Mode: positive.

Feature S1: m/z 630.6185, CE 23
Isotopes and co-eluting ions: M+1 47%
1) 252.268  74 = C17H34N+
2) 264.268  1000 = C18H34N+
3) 282.279  151 = C18H36NO+
4) 600.607  57 = C41H78NO+ loss of CH2O
5) 612.607  128 = C42H78NO+ loss of H2O
6) 630.618  457 = precursor
What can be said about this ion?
Ion formula C42H80NO2+; adduct and structure open. Likely class: Sphingolipids. Estimated probability 1.00. Elutes at 8.9 min.

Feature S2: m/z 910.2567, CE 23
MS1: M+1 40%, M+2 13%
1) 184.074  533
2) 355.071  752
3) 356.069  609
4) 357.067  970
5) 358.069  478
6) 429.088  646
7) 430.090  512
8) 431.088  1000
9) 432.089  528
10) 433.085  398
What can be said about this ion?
Not annotated. Elutes at 9.2 min.

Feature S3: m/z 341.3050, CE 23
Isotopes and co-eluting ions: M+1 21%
1) 57.070  30 = C4H9+
2) 71.085  30 = C5H11+
3) 81.070  19 = C6H9+
4) 95.085  18 = C7H11+
5) 109.101  15 = C8H13+
6) 123.117  13 = C9H15+
7) 173.096  16
8) 267.269  16 = C18H35O+ loss of C3H6O2
9) 285.279  20 = C18H37O2+ loss of C3H4O
10) 341.305  1000 = precursor
Which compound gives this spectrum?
Ion formula C21H41O3+; adduct and structure open. Likely class: Glycerolipids. May be an in-source fragment. Estimated probability 1.00. Elutes at 9.0 min.

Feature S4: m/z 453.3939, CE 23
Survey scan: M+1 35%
1) 57.070  37 = C4H9+
2) 71.086  29 = C5H11+
3) 81.070  59 = C6H9+
4) 85.101  19 = C6H13+
5) 95.085  30 = C7H11+
6) 109.101  26 = C8H13+
7) 127.112  27 = C8H15O+
8) 155.143  64 = C10H19O+
9) 183.174  51 = C12H23O+
10) 453.394  1000 = precursor
What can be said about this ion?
Ion formula C28H53O4+; adduct and structure open. May be an in-source fragment. Estimated probability 0.94. Elutes at 8.9 min.

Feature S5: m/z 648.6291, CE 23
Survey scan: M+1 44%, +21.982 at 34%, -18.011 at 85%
1) 252.269  52 = C17H34N+
2) 264.269  1000 = C18H34N+
3) 282.279  146 = C18H36NO+
4) 600.608  47 = C41H78NO+ loss of CH4O2
5) 612.604  106
6) 630.618  534 = C42H80NO2+ loss of H2O
Which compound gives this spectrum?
Fragments are those of a ceramide. Mass fits Cer 18:1;O2/24:1, C42H81NO3, as [M+H]+. Double-bond positions are not determined. Elutes at 8.9 min.

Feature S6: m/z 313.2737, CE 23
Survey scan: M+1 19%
1) 57.070  27 = C4H9+
2) 71.086  34 = C5H11+
3) 81.070  12 = C6H9+
4) 83.086  14 = C6H11+
5) 85.101  21 = C6H13+
6) 95.085  17 = C7H11+
7) 109.101  17 = C8H13+
8) 239.237  25 = C16H31O+ loss of C3H6O2
9) 257.248  31 = C16H33O2+ loss of C3H4O
10) 313.274  1000 = precursor
Annotation?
Ion formula C19H37O3+; adduct and structure open. Likely class: Glycerolipids. Estimated probability 1.00. Elutes at 9.0 min.

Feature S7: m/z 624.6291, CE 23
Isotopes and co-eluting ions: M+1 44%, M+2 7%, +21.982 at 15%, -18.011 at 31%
1) 266.284  38 = C18H36N+
2) 284.295  111 = C18H38NO+
3) 302.305  47 = C18H40NO2+
4) 340.358  53 = C22H46NO+
5) 588.607  34 = C40H78NO+ loss of 2 H2O
6) 606.618  1000 = C40H80NO2+ loss of H2O
7) 607.621  34
8) 624.629  161 = precursor
What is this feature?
Cer 40:0;O2, C40H81NO3, [M+H]+ (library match). Sum composition; the individual chains are not resolved. (ceramide). Elutes at 9.0 min.

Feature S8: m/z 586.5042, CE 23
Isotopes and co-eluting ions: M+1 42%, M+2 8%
1) 89.060  105
2) 133.086  125
3) 177.112  58
4) 236.237  109 = C16H30N+
5) 243.231  50 = C15H31O2+
6) 264.269  1000 = C18H34N+
7) 369.300  127 = C22H41O4+
8) 397.331  454 = C24H45O4+
9) 425.362  525 = C26H49O4+
10) 569.426  73
What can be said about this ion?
Ion formula C34H68NO6+; adduct and structure open. Likely class: Glycerolipids. Estimated probability 1.00. Elutes at 8.9 min.

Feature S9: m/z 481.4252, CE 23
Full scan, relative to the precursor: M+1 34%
1) 57.070  34 = C4H9+
2) 71.086  25 = C5H11+
3) 81.070  67 = C6H9+
4) 95.086  26 = C7H11+
5) 99.080  23 = C6H11O+
6) 109.101  29 = C8H13+
7) 127.112  30 = C8H15O+
8) 155.143  30 = C10H19O+
9) 211.206  21 = C14H27O+
10) 481.425  1000 = precursor
What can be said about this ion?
Ion formula C30H57O4+; adduct and structure open. Likely class: Glycerolipids. Estimated probability 0.99. Elutes at 8.9 min.

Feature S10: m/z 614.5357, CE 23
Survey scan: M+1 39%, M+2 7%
1) 264.268  1000 = C18H34N+
2) 278.284  71 = C19H36N+
3) 397.331  102 = C24H45O4+
4) 415.253  39
5) 425.362  196 = C26H49O4+
6) 453.394  121 = C28H53O4+
Best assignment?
Ion formula C36H72NO6+; adduct and structure open. Estimated probability 0.93. Elutes at 9.3 min.

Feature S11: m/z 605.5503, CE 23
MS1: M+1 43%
1) 81.070  14 = C6H9+
2) 83.085  20 = C6H11+
3) 85.101  12 = C6H13+
4) 95.085  19 = C7H11+
5) 97.101  24 = C7H13+
6) 109.101  19 = C8H13+
7) 111.117  12 = C8H15+
8) 265.252  31 = C18H33O+
9) 267.268  18 = C18H35O+
10) 605.550  1000 = precursor
Best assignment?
Ion formula C39H73O4+; adduct and structure open. Likely class: Glycerolipids. Estimated probability 1.00. Elutes at 9.0 min.

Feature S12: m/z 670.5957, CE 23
1) 102.128  999
2) 453.394  642 = C28H53O4+
3) 481.425  1000 = C30H57O4+
4) 509.454  640
Which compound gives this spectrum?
Ion formula C40H80NO6+; adduct and structure open. Likely class: Glycerolipids. Estimated probability 0.99. Elutes at 9.0 min.

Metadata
Species: Homo sapiens
Acquired on: Thermo Orbitrap Exploris 240
This injection: time: 24 hours post infection; material: cultured fibroblast cells; strain: HFF-hTERT fibroblasts; treatment: mock infection; sample source: Primary human fibroblast cells (HFF)
Study: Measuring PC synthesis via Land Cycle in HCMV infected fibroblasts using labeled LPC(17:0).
